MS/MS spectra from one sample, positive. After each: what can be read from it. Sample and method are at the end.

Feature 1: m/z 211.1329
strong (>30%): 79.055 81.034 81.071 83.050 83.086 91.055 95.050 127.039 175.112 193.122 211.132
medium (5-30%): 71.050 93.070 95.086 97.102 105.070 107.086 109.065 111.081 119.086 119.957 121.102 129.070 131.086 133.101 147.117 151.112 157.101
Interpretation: The ion is C12H19O3+. Retention 614 s.
Peak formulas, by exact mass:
71.050 = C4H7O+
79.055 = C6H7+
81.034 = C5H5O+
81.071 = C6H9+
83.050 = C5H7O+
83.086 = C6H11+
91.055 = C7H7+
93.070 = C7H9+
95.050 = C6H7O+
95.086 = C7H11+
97.102 = C7H13+
105.070 = C8H9+
107.086 = C8H11+
109.065 = C7H9O+
111.081 = C7H11O+
119.086 = C9H11+ loss of C3H8O3
121.102 = C9H13+ loss of C3H6O3
127.039 = C6H7O3+ loss of C6H12
129.070 = C10H9+ loss of C2H10O3
131.086 = C10H11+ loss of C2H8O3
133.101 = C10H13+ loss of C2H6O3
147.117 = C11H15+ loss of CH2O2 + H2O
151.112 = C10H15O+ loss of C2H4O2
157.101 = C12H13+ loss of 3 H2O
175.112 = C12H15O+ loss of 2 H2O
193.122 = C12H17O2+ loss of H2O
211.132 = C12H19O3+ precursor
Structure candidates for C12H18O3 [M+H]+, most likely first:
0.38 2-furan-octanoic acid, O=C(O)CCCCCCCc1ccco1
0.62 something else

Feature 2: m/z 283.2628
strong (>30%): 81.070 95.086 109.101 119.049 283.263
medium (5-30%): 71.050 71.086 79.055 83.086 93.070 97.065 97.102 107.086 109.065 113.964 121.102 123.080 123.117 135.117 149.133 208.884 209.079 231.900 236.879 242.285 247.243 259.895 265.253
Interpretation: The ion is C18H35O2+. Retention 614 s.
Peak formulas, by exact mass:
71.050 = C4H7O+
71.086 = C5H11+
79.055 = C6H7+
81.070 = C6H9+
83.086 = C6H11+
93.070 = C7H9+
95.086 = C7H11+
97.065 = C6H9O+
97.102 = C7H13+
107.086 = C8H11+
109.065 = C7H9O+
109.101 = C8H13+
121.102 = C9H13+
123.080 = C8H11O+
123.117 = C9H15+
135.117 = C10H15+
149.133 = C11H17+
247.243 = C18H31+ loss of 2 H2O
265.253 = C18H33O+ loss of H2O
283.263 = C18H35O2+ precursor

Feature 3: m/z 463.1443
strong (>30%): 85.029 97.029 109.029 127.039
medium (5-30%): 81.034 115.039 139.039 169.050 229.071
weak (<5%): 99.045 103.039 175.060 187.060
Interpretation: The ion is C19H27O13+. Retention 616 s.
Peak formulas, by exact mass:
81.034 = C5H5O+
85.029 = C4H5O2+
97.029 = C5H5O2+
109.029 = C6H5O2+
115.039 = C5H7O3+
127.039 = C6H7O3+
139.039 = C7H7O3+
169.050 = C8H9O4+
229.071 = C10H13O6+

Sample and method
Study organism: Streptomyces
Instrument: Q Exactive
Data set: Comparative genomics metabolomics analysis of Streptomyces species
